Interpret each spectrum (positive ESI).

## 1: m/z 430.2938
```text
* ion 161.132: 11 <C12H17+>
* ion 170.117: 29 <C9H16NO2+ from *c1c(O)c(C(C)CC)n(C)c1O>
* ion 182.117: 25 <C10H16NO2+>
* ion 196.096: 7 <C10H14NO3+ from *C(=O)c1c(O)c(C(C)CC)n(C)c1O>
* ion 196.133: 7 <C11H18NO2+>
* ion 214.107: 100 <C10H16NO4+>
* ion 215.110: 7
* ion 225.163: 6 <C17H21+>
* ion 340.226: 11 <C22H30NO2+ loss of C4H10O2>
* ion 358.236: 9 <C22H32NO3+ from *C1C=CC2CC(C)CC(C)C2C1C(=O)c1c(O)c(C(C)CC)n(C)c1O>
* ion 394.273: 12 <C26H36NO2+ loss of 2 H2O>
* ion 412.283: 57 <C26H38NO3+ loss of H2O>
* ion 413.287: 11
* ion 430.294: 6 <C26H40NO4+ (precursor)>
```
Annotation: Level 2: C26H39NO4 | [M+H]+ | CCC(C)c1c(O)c(C(=O)C2C3C(C)CC(C)CC3C=CC2C2(C)OC2C)c(O)n1C. Retention 10.5 min.

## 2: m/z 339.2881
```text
* ion 55.054: 32 <C4H7+>
* ion 57.034: 22 <C3H5O+>
* ion 57.070: 29 <C4H9+>
* ion 67.054: 38 <C5H7+>
* ion 69.070: 62 <C5H9+>
* ion 81.070: 43 <C6H9+>
* ion 83.085: 65 <C6H11+>
* ion 93.070: 19 <C7H9+>
* ion 95.085: 47 <C7H11+>
* ion 97.101: 38 <C7H13+>
* ion 109.101: 25 <C8H13+>
* ion 121.101: 28
* ion 135.117: 21 <C10H15+>
* ion 339.288: 100 <C21H39O3+ (precursor)>
```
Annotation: The ion is C21H39O3+. Likely class: Glycerolipids. Retention 10.5 min.

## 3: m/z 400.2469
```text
* ion 81.070: 16 <C6H9+>
* ion 84.044: 19 <C4H6NO+>
* ion 97.065: 17
* ion 105.070: 30 <C8H9+>
* ion 107.085: 24 <C8H11+>
* ion 109.064: 20
* ion 145.101: 40 <C11H13+>
* ion 159.116: 19 <C12H15+>
* ion 178.086: 24 <C10H12NO2+>
* ion 188.055: 16
* ion 196.096: 43 <C10H14NO3+>
* ion 201.163: 100 <C15H21+>
* ion 382.236: 15 <C24H32NO3+ loss of H2O>
* ion 400.247: 24 <C24H34NO4+ (precursor)>
```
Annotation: Tentative: Altersetin (C24H33NO4, [M+H]+), CC=CC=CC1C=CC2CC(C)CCC2C1(C)C(O)=C1C(=O)C(C(C)O)N=C1O, or a close isomer. Alternative with the same formula: CC=CC=CC1C=CC2CC(C)CCC2C1(C)C(=O)c1c(O)[nH]c(C(C)O)c1O. (Organoheterocyclic compounds / Pyrrolines). Retention 10.5 min.

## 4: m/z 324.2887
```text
* ion 55.054: 3
* ion 57.070: 3
* ion 62.060: 100 <C2H8NO+>
* ion 67.054: 7 <C5H7+>
* ion 69.070: 5 <C5H9+>
* ion 81.070: 10 <C6H9+>
* ion 83.085: 4 <C6H11+>
* ion 93.070: 3
* ion 95.085: 12 <C7H11+>
* ion 97.101: 4 <C7H13+>
* ion 109.101: 6 <C8H13+>
* ion 123.117: 3
* ion 306.277: 5 <C20H36NO+ loss of H2O>
* ion 324.288: 15 <C20H38NO2+ (precursor)>
```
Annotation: Lipid NAE 18:2 (C20H37NO2, [M+H]+); chains and positions are not fixed. Retention 10.5 min.

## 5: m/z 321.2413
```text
* ion 69.070: 3 <C5H9+>
* ion 81.070: 3 <C6H9+>
* ion 95.085: 4 <C7H11+>
* ion 107.085: 2 <C8H11+>
* ion 109.064: 2 <C7H9O+>
* ion 119.085: 2 <C9H11+>
* ion 121.101: 3
* ion 123.080: 19 <C8H11O+>
* ion 137.096: 2 <C9H13O+>
* ion 139.111: 2 <C9H15O+>
* ion 179.143: 19 <C12H19O+>
* ion 265.179: 23 <C16H25O3+ loss of C4H8>
* ion 303.231: 5 <C20H31O2+ loss of H2O>
* ion 321.241: 100 <C20H33O3+ (precursor)>
```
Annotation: The ion is C20H33O3+. Retention 10.5 min.

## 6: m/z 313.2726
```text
* ion 57.034: 24 <C3H5O+>
* ion 57.070: 75 <C4H9+>
* ion 67.054: 8 <C5H7+>
* ion 69.070: 13 <C5H9+>
* ion 71.085: 63 <C5H11+>
* ion 81.070: 25 <C6H9+>
* ion 83.085: 20 <C6H11+>
* ion 85.101: 43 <C6H13+>
* ion 95.085: 31 <C7H11+>
* ion 97.101: 12 <C7H13+>
* ion 109.101: 20 <C8H13+>
* ion 123.116: 10 <C9H15+>
* ion 273.075: 8
* ion 313.273: 100 <C19H37O3+ (precursor)>
```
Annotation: The ion is C19H37O3+. Likely class: Glycerolipids. Retention 10.5 min.

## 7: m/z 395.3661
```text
* ion 69.070: 100 <C5H9+>
* ion 81.070: 91 <C6H9+>
* ion 83.085: 67 <C6H11+>
* ion 93.070: 45 <C7H9+>
* ion 95.085: 93 <C7H11+>
* ion 107.085: 51 <C8H11+>
* ion 109.101: 88 <C8H13+>
* ion 121.101: 60
* ion 135.117: 59 <C10H15+>
* ion 147.116: 72 <C11H15+>
* ion 149.132: 61 <C11H17+>
* ion 159.116: 59 <C12H15+>
* ion 161.132: 86 <C12H17+>
* ion 395.367: 86 <C29H47+ (precursor)>
```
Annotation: The ion is C29H47+. Likely class: Steroids and steroid derivatives. Retention 10.5 min.

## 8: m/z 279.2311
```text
* ion 67.054: 70 <C5H7+>
* ion 69.070: 10 <C5H9+>
* ion 81.070: 100 <C6H9+>
* ion 83.085: 8 <C6H11+>
* ion 93.070: 7 <C7H9+>
* ion 95.085: 90 <C7H11+>
* ion 107.085: 8 <C8H11+>
* ion 109.101: 38 <C8H13+>
* ion 121.101: 8
* ion 123.116: 26 <C9H15+>
* ion 135.116: 8 <C10H15+>
* ion 137.132: 17 <C10H17+>
* ion 173.132: 9
* ion 279.231: 30 <C18H31O2+ (precursor)>
```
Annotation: The ion is C18H31O2+. Retention 10.5 min.

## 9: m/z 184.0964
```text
* ion 72.081: 4 <C4H10N+>
* ion 97.065: 5 <C6H9O+ loss of C3H5NO2>
* ion 101.034: 3
* ion 111.080: 3 <C7H11O+ loss of C2H3NO2>
* ion 121.065: 5 <C8H9O+ loss of CH5NO2>
* ion 125.059: 34 <C7H9O2+ loss of C2H5NO>
* ion 139.075: 45 <C8H11O2+ loss of CH3NO>
* ion 141.983: 4
* ion 142.050: 6 <C6H8NO3+ loss of C3H6>
* ion 142.086: 4 <C7H12NO2+ loss of C2H2O>
* ion 157.085: 6 <C8H13O3+ loss of HCN>
* ion 166.086: 12 <C9H12NO2+ loss of H2O>
* ion 167.070: 25 <C9H11O3+ loss of NH3>
* ion 184.096: 100 <C9H14NO3+ (precursor)>
```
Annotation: Likely formula C9H13NO3 ([M+H]+, ion C9H14NO3+). Retention 10.5 min.
Chance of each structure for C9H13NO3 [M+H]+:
  15% 3-Aipta, CC(=O)C1=C(O)C(C(C)C)NC1=O
  85% none of these

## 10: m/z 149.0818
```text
* ion 66.034: 4
* ion 67.029: 100 <C3H3N2+ loss of C4H6N2>
* ion 68.032: 2
* ion 69.977: 7
* ion 81.044: 4
* ion 93.070: 4
* ion 107.060: 14 <C6H7N2+ loss of CH2N2>
* ion 108.056: 5 <C5H6N3+ loss of C2H3N>
* ion 108.068: 16 <C6H8N2+•>
* ion 109.076: 5 <C6H9N2+ loss of CN2>
* ion 122.071: 17 <C6H8N3+ loss of HCN>
* ion 140.082: 4
* ion 149.082: 45 <C7H9N4+ (precursor)>
```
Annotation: The ion is C7H9N4+. Retention 10.6 min.

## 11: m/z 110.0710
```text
* ion 56.050: 1 <C3H6N+ loss of C2H2N2>
* ion 67.054: 1
* ion 68.049: 9 <C4H6N+ loss of CH2N2>
* ion 69.045: 16 <C3H5N2+ loss of C2H3N>
* ion 70.065: 8 <C4H8N+ loss of CN2>
* ion 81.044: 2 <C4H5N2+ loss of CH3N>
* ion 82.065: 1
* ion 83.060: 5 <C4H7N2+ loss of HCN>
* ion 84.080: 1
* ion 87.004: 1
* ion 93.045: 2 <C5H5N2+ loss of NH3>
* ion 94.065: 2
* ion 96.068: 1
* ion 110.071: 100 <C5H8N3+ (precursor)>
```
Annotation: The ion is C5H8N3+. Retention 10.6 min.

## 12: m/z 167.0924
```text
* ion 59.061: 2
* ion 83.060: 3
* ion 109.076: 5 <C6H9N2+ loss of CH2N2O>
* ion 111.092: 2
* ion 124.087: 17 <C6H10N3+ loss of HNCO>
* ion 125.082: 100 <C5H9N4+ loss of C2H2O>
* ion 126.086: 3
* ion 126.102: 2
* ion 150.102: 7
* ion 167.092: 13 <C7H11N4O+ (precursor)>
```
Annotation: Likely formula C7H10N4O ([M+H]+, ion C7H11N4O+). Likely class: Organonitrogen compounds. Retention 10.6 min.
Chance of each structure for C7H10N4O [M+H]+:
  6% CC(=O)Nc1nc(C)nc(C)n1 (in silico)
  5% CC(=O)Nc1nnc(C)c(C)n1 (in silico)
  4% N-[6-(methylamino)pyrimidin-4-yl]acetamide, CNc1cc(NC(C)=O)ncn1
  85% none of these

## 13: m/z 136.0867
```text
* ion 54.034: 4 <C3H4N+ loss of C4H6N2>
* ion 68.049: 9 <C4H6N+ loss of C3H4N2>
* ion 93.044: 6 <C5H5N2+ loss of C2H5N>
* ion 94.052: 4 <C5H6N2+•>
* ion 95.060: 27 <C5H7N2+ loss of C2H3N>
* ion 96.055: 7 <C4H6N3+ loss of C3H4>
* ion 96.068: 18
* ion 109.028: 4
* ion 109.076: 24 <C6H9N2+ loss of HCN>
* ion 110.071: 4 <C5H8N3+ loss of C2H2>
* ion 119.060: 3 <C7H7N2+ loss of NH3>
* ion 127.038: 8
* ion 134.071: 5
* ion 136.087: 100 <C7H10N3+ (precursor)>
```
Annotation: The ion is C7H10N3+. Retention 10.6 min.

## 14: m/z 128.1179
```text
* ion 58.065: 3
* ion 59.060: 7 <C2H7N2+ loss of C4H7N>
* ion 60.045: 2
* ion 70.065: 24 <C4H8N+ loss of C2H6N2>
* ion 82.065: 2
* ion 83.060: 3
* ion 84.081: 4
* ion 85.039: 2
* ion 85.076: 11 <C4H9N2+ loss of C2H5N>
* ion 86.060: 4
* ion 111.091: 100 <C6H11N2+ loss of NH3>
* ion 112.094: 4
* ion 128.118: 21 <C6H14N3+ (precursor)>
```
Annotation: The ion is C6H14N3+. Retention 10.6 min.
Chance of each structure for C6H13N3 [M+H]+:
  10% 2-(2-methyl-4,5-dihydroimidazol-1-yl)ethanamine, CC1=NCCN1CCN
  90% none of these

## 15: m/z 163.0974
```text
* ion 54.034: 48 <C3H4N+>
* ion 80.037: 3
* ion 81.045: 56 <C4H5N2+ loss of C4H6N2>
* ion 82.052: 59
* ion 95.060: 10 <C5H7N2+ loss of C3H4N2>
* ion 98.071: 3
* ion 120.055: 3
* ion 121.064: 7
* ion 122.071: 100 <C6H8N3+ loss of C2H3N>
* ion 123.044: 2
* ion 123.079: 48 <C6H9N3+•>
* ion 136.087: 31 <C7H10N3+ loss of HCN>
* ion 140.081: 22
* ion 163.097: 89 <C8H11N4+ (precursor)>
```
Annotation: The ion is C8H11N4+. Retention 10.6 min.

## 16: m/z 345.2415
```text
* ion 67.054: 21 <C5H7+>
* ion 81.070: 19 <C6H9+>
* ion 95.049: 100 <C6H7O+>
* ion 95.085: 29 <C7H11+>
* ion 107.085: 29 <C8H11+>
* ion 109.101: 76 <C8H13+>
* ion 121.101: 25
* ion 123.044: 80 <C7H7O2+>
* ion 125.059: 20 <C7H9O2+>
* ion 135.116: 27 <C10H15+>
* ion 155.070: 42 <C8H11O3+>
* ion 189.163: 21 <C14H21+>
* ion 191.179: 20 <C14H23+>
* ion 295.205: 23 <C21H27O+ loss of CH6O2>
```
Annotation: The ion is C22H33O3+. Likely class: Prenol lipids. Retention 10.6 min.

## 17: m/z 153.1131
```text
* ion 70.065: 20 <C4H8N+ loss of C3H5N3>
* ion 85.076: 18 <C4H9N2+ loss of C3H4N2>
* ion 95.060: 24 <C5H7N2+ loss of C2H6N2>
* ion 110.071: 32 <C5H8N3+ loss of C2H5N>
* ion 111.020: 26
* ion 111.080: 39
* ion 111.091: 36 <C6H11N2+ loss of CH2N2>
* ion 112.018: 43
* ion 112.050: 19
* ion 112.087: 100 <C5H10N3+ loss of C2H3N>
* ion 125.096: 18
* ion 135.080: 27
* ion 136.087: 43 <C7H10N3+ loss of NH3>
* ion 153.113: 91 <C7H13N4+ (precursor)>
```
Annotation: The ion is C7H13N4+. Retention 10.6 min.

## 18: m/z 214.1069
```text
* ion 57.070: 11 <C4H9+>
* ion 85.065: 8 <C5H9O+>
* ion 86.096: 7 <C5H12N+>
* ion 88.075: 4 <C4H10NO+>
* ion 102.018: 3
* ion 112.075: 3
* ion 129.091: 3
* ion 132.055: 4
* ion 140.034: 6 <C6H6NO3+ loss of C4H10O>
* ion 154.086: 3
* ion 172.096: 100 <C8H14NO3+ loss of C2H2O>
* ion 173.099: 5
* ion 196.096: 6 <C10H14NO3+ loss of H2O>
* ion 214.107: 32 <C10H16NO4+ (precursor)>
```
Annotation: The ion is C10H16NO4+. Retention 10.6 min.

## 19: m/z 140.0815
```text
* ion 56.050: 6 <C3H6N+ loss of C3H4N2O>
* ion 57.045: 5 <C2H5N2+ loss of C4H5NO>
* ion 58.029: 20 <C2H4NO+ loss of C4H6N2>
* ion 70.065: 4 <C4H8N+ loss of C2H2N2O>
* ion 97.076: 6 <C5H9N2+ loss of HNCO>
* ion 98.071: 100 <C4H8N3+ loss of C2H2O>
* ion 99.055: 25 <C4H7N2O+ loss of C2H3N>
* ion 99.091: 4
* ion 112.087: 4
* ion 116.972: 4
* ion 122.071: 54 <C6H8N3+ loss of H2O>
* ion 123.031: 4
* ion 123.091: 6
* ion 140.081: 78 <C6H10N3O+ (precursor)>
```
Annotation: The ion is C6H10N3O+. Retention 10.6 min.

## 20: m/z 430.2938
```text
* ion 119.085: 6 <C9H11+>
* ion 161.132: 11 <C12H17+>
* ion 163.148: 7 <C12H19+>
* ion 170.117: 28 <C9H16NO2+ from *c1c(O)c(C(C)CC)n(C)c1O>
* ion 182.117: 25 <C10H16NO2+>
* ion 196.096: 8 <C10H14NO3+ from *C(=O)c1c(O)c(C(C)CC)n(C)c1O>
* ion 196.133: 7 <C11H18NO2+>
* ion 214.107: 100 <C10H16NO4+>
* ion 225.163: 7 <C17H21+>
* ion 340.226: 10 <C22H30NO2+ loss of C4H10O2>
* ion 358.237: 7 <C22H32NO3+ from *C1C=CC2CC(C)CC(C)C2C1C(=O)c1c(O)c(C(C)CC)n(C)c1O>
* ion 394.273: 10 <C26H36NO2+ loss of 2 H2O>
* ion 412.283: 52 <C26H38NO3+ loss of H2O>
* ion 413.286: 10
```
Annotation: [M+H]+ of C26H39NO4; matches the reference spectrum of CCC(C)c1c(O)c(C(=O)C2C3C(C)CC(C)CC3C=CC2C2(C)OC2C)c(O)n1C. Retention 10.7 min.

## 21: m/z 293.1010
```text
* ion 69.033: 3 <C4H5O+>
* ion 197.059: 5 <C13H9O2+ loss of C2H8O4>
* ion 198.067: 3
* ion 201.091: 8 <C13H13O2+ loss of C2H4O4>
* ion 211.075: 5 <C14H11O2+ loss of CH6O4>
* ion 213.091: 6 <C14H13O2+ loss of CH4O4>
* ion 215.069: 3 <C13H11O3+ loss of C2H6O3>
* ion 225.054: 3 <C14H9O3+ loss of CH8O3>
* ion 229.085: 26 <C14H13O3+ loss of CH2O2 + H2O>
* ion 231.101: 3 <C14H15O3+ loss of CH2O3>
* ion 239.069: 6 <C15H11O3+ loss of 3 H2O>
* ion 257.080: 100 <C15H13O4+ loss of 2 H2O>
* ion 258.084: 8
* ion 275.091: 21 <C15H15O5+ loss of H2O>
```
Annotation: Neutral formula C15H16O6 ([M+H]+); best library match Altenuene, SMILES COc1cc(O)c2c(c1)C1=CC(O)C(O)CC1(C)OC2=O. Retention 10.7 min.

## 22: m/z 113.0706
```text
* ion 54.034: 13 <C3H4N+ loss of C2H5NO>
* ion 69.033: 12 <C4H5O+ loss of CH4N2>
* ion 70.065: 7 <C4H8N+ loss of HNCO>
* ion 71.060: 3
* ion 72.081: 2
* ion 83.060: 100 <C4H7N2+ loss of CH2O>
* ion 84.063: 4
* ion 95.060: 4 <C5H7N2+ loss of H2O>
* ion 96.080: 6
* ion 97.076: 3
* ion 113.071: 8 <C5H9N2O+ (precursor)>
```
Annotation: The ion is C5H9N2O+. Retention 10.7 min.

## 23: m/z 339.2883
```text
* ion 55.054: 44 <C4H7+>
* ion 57.034: 28 <C3H5O+>
* ion 57.070: 38 <C4H9+>
* ion 67.054: 46 <C5H7+>
* ion 69.070: 93 <C5H9+>
* ion 81.070: 63 <C6H9+>
* ion 83.085: 77 <C6H11+>
* ion 93.070: 22 <C7H9+>
* ion 95.085: 73 <C7H11+>
* ion 97.101: 56 <C7H13+>
* ion 109.101: 34 <C8H13+>
* ion 121.101: 44
* ion 135.116: 34 <C10H15+>
* ion 339.288: 100 <C21H39O3+ (precursor)>
```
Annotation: The ion is C21H39O3+. Likely class: Glycerolipids. Retention 10.7 min.

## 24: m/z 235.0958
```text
* ion 73.028: 3 <C3H5O2+>
* ion 161.096: 6 <C11H13O+ loss of C2H2O3>
* ion 174.067: 3
* ion 175.075: 9 <C11H11O2+ loss of C2H4O2>
* ion 185.059: 5 <C12H9O2+ loss of CH6O2>
* ion 189.091: 12 <C12H13O2+ loss of CH2O2>
* ion 191.070: 71 <C11H11O3+ loss of C2H4O>
* ion 192.073: 4
* ion 207.064: 3
* ion 217.085: 32 <C13H13O3+ loss of H2O>
* ion 218.088: 2
* ion 235.096: 100 <C13H15O4+ (precursor)>
```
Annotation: The ion is C13H15O4+. Retention 10.7 min.

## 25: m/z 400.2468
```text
* ion 81.070: 18 <C6H9+>
* ion 84.044: 20 <C4H6NO+>
* ion 93.070: 12 <C7H9+>
* ion 105.070: 27 <C8H9+>
* ion 107.085: 23 <C8H11+>
* ion 145.101: 39 <C11H13+>
* ion 152.034: 12 <C7H6NO3+>
* ion 159.116: 20 <C12H15+>
* ion 178.086: 21 <C10H12NO2+>
* ion 188.055: 15
* ion 196.096: 42 <C10H14NO3+>
* ion 201.163: 100 <C15H21+>
* ion 382.236: 14 <C24H32NO3+ loss of H2O>
* ion 400.247: 30 <C24H34NO4+ (precursor)>
```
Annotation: Putatively Altersetin (C24H33NO4, [M+H]+): CC=CC=CC1C=CC2CC(C)CCC2C1(C)C(O)=C1C(=O)C(C(C)O)N=C1O The spectrum does not separate it from CC=CC=CC1C=CC2CC(C)CCC2C1(C)C(=O)c1c(O)[nH]c(C(C)O)c1O. Retention 10.7 min.

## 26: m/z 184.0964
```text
* ion 72.081: 3 <C4H10N+>
* ion 97.065: 4 <C6H9O+ loss of C3H5NO2>
* ion 101.034: 3
* ion 117.979: 3
* ion 121.064: 3 <C8H9O+ loss of CH5NO2>
* ion 125.059: 28 <C7H9O2+ loss of C2H5NO>
* ion 139.075: 37 <C8H11O2+ loss of CH3NO>
* ion 141.983: 5
* ion 142.050: 4 <C6H8NO3+ loss of C3H6>
* ion 142.086: 4 <C7H12NO2+ loss of C2H2O>
* ion 157.086: 5 <C8H13O3+ loss of HCN>
* ion 166.086: 11 <C9H12NO2+ loss of H2O>
* ion 167.070: 23 <C9H11O3+ loss of NH3>
* ion 184.096: 100 <C9H14NO3+ (precursor)>
```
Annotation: The ion is C9H14NO3+. Retention 10.7 min.
Chance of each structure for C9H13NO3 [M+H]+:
  10% 3-Aipta, CC(=O)C1=C(O)C(C(C)C)NC1=O
  90% none of these

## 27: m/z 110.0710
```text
* ion 56.050: 1 <C3H6N+ loss of C2H2N2>
* ion 67.054: 1
* ion 68.049: 8 <C4H6N+ loss of CH2N2>
* ion 69.045: 17 <C3H5N2+ loss of C2H3N>
* ion 70.065: 10 <C4H8N+ loss of CN2>
* ion 71.073: 1
* ion 81.044: 1 <C4H5N2+ loss of CH3N>
* ion 82.065: 2
* ion 83.060: 4 <C4H7N2+ loss of HCN>
* ion 84.081: 1
* ion 93.044: 2 <C5H5N2+ loss of NH3>
* ion 94.065: 2
* ion 96.068: 1
* ion 110.071: 100 <C5H8N3+ (precursor)>
```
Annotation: The ion is C5H8N3+. Retention 10.8 min.

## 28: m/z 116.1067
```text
* ion 56.050: 5 <C3H6N+ loss of C3H8O>
* ion 57.070: 22 <C4H9+ loss of C2H5NO>
* ion 58.065: 4 <C3H8N+ loss of C3H6O>
* ion 59.061: 14
* ion 60.044: 5 <C2H6NO+ loss of C4H8>
* ion 70.065: 16 <C4H8N+ loss of C2H6O>
* ion 71.060: 8
* ion 72.081: 10 <C4H10N+ loss of C2H4O>
* ion 73.076: 6
* ion 75.055: 7
* ion 81.070: 3 <C6H9+ loss of H2O + NH3>
* ion 85.039: 3
* ion 98.096: 46 <C6H12N+ loss of H2O>
* ion 116.107: 100 <C6H14NO+ (precursor)>
```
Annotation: The ion is C6H14NO+. Retention 10.8 min.

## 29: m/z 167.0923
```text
* ion 59.061: 2
* ion 83.060: 2
* ion 109.076: 5 <C6H9N2+ loss of CH2N2O>
* ion 111.092: 2
* ion 124.087: 15 <C6H10N3+ loss of HNCO>
* ion 125.082: 100 <C5H9N4+ loss of C2H2O>
* ion 126.086: 3
* ion 126.102: 2
* ion 150.102: 7
* ion 167.092: 14 <C7H11N4O+ (precursor)>
```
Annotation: Likely formula C7H10N4O ([M+H]+, ion C7H11N4O+). Likely class: Organonitrogen compounds. Retention 10.8 min.
Chance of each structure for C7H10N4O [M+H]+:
  6% CC(=O)Nc1nc(C)nc(C)n1 (in silico)
  5% CC(=O)Nc1nnc(C)c(C)n1 (in silico)
  4% N-[6-(methylamino)pyrimidin-4-yl]acetamide, CNc1cc(NC(C)=O)ncn1
  85% none of these

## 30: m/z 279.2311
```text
* ion 67.054: 77 <C5H7+>
* ion 69.070: 16 <C5H9+>
* ion 71.085: 12 <C5H11+>
* ion 81.070: 100 <C6H9+>
* ion 93.070: 14 <C7H9+>
* ion 95.085: 89 <C7H11+>
* ion 107.085: 13 <C8H11+>
* ion 109.101: 46 <C8H13+>
* ion 121.101: 15
* ion 123.116: 32 <C9H15+>
* ion 140.034: 11
* ion 149.023: 19
* ion 219.055: 19
* ion 279.230: 34 <C18H31O2+ (precursor)>
```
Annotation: The ion is C18H31O2+. Retention 10.8 min.

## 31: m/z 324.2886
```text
* ion 55.055: 3
* ion 57.070: 3
* ion 62.060: 100 <C2H8NO+>
* ion 67.054: 9 <C5H7+>
* ion 69.070: 6 <C5H9+>
* ion 81.070: 10 <C6H9+>
* ion 83.085: 5 <C6H11+>
* ion 93.070: 3
* ion 95.085: 11 <C7H11+>
* ion 109.101: 5 <C8H13+>
* ion 121.101: 4
* ion 135.117: 3
* ion 306.278: 5 <C20H36NO+ loss of H2O>
* ion 324.288: 14 <C20H38NO2+ (precursor)>
```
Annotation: The ion is C20H38NO2+. Likely class: Organonitrogen compounds. Retention 10.8 min.

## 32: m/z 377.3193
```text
* ion 57.070: 32 <C4H9+>
* ion 69.070: 100 <C5H9+>
* ion 81.070: 17 <C6H9+>
* ion 83.085: 28 <C6H11+>
* ion 95.085: 7 <C7H11+>
* ion 109.101: 9 <C8H13+>
* ion 125.132: 12 <C9H17+>
* ion 156.138: 11
* ion 157.101: 9 <C12H13+>
* ion 251.179: 16 <C19H23+>
* ion 252.186: 14 <C19H24+•>
* ion 253.194: 14 <C19H25+>
* ion 293.226: 9 <C22H29+ loss of C6H12>
* ion 377.319: 44 <C28H41+ (precursor)>
```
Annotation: The ion is C28H41+. Likely class: Steroids and steroid derivatives. Retention 10.8 min.

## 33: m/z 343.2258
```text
* ion 67.054: 16 <C5H7+>
* ion 95.049: 22 <C6H7O+>
* ion 107.085: 9 <C8H11+>
* ion 109.101: 100 <C8H13+>
* ion 123.044: 21 <C7H7O2+>
* ion 145.101: 12 <C11H13+>
* ion 147.117: 12 <C11H15+>
* ion 155.070: 12 <C8H11O3+>
* ion 187.147: 12 <C14H19+>
* ion 189.163: 12 <C14H21+>
* ion 293.189: 9 <C21H25O+ loss of CH6O2>
* ion 311.200: 10 <C21H27O2+ loss of CH4O>
* ion 325.215: 10 <C22H29O2+ loss of H2O>
* ion 343.226: 33 <C22H31O3+ (precursor)>
```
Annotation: The ion is C22H31O3+. Likely class: Prenol lipids. Retention 10.8 min.

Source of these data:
Sample origin: Alternaria
Mass spectrometer: Q Exactive
Method: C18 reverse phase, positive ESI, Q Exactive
Time: 3 weeks
Extract: ethyl acetate
Material: fungal culture extract
Dataset: Chemical and Genetic Fungal Diversity
Keywords: LCMS, ALTERNARIA
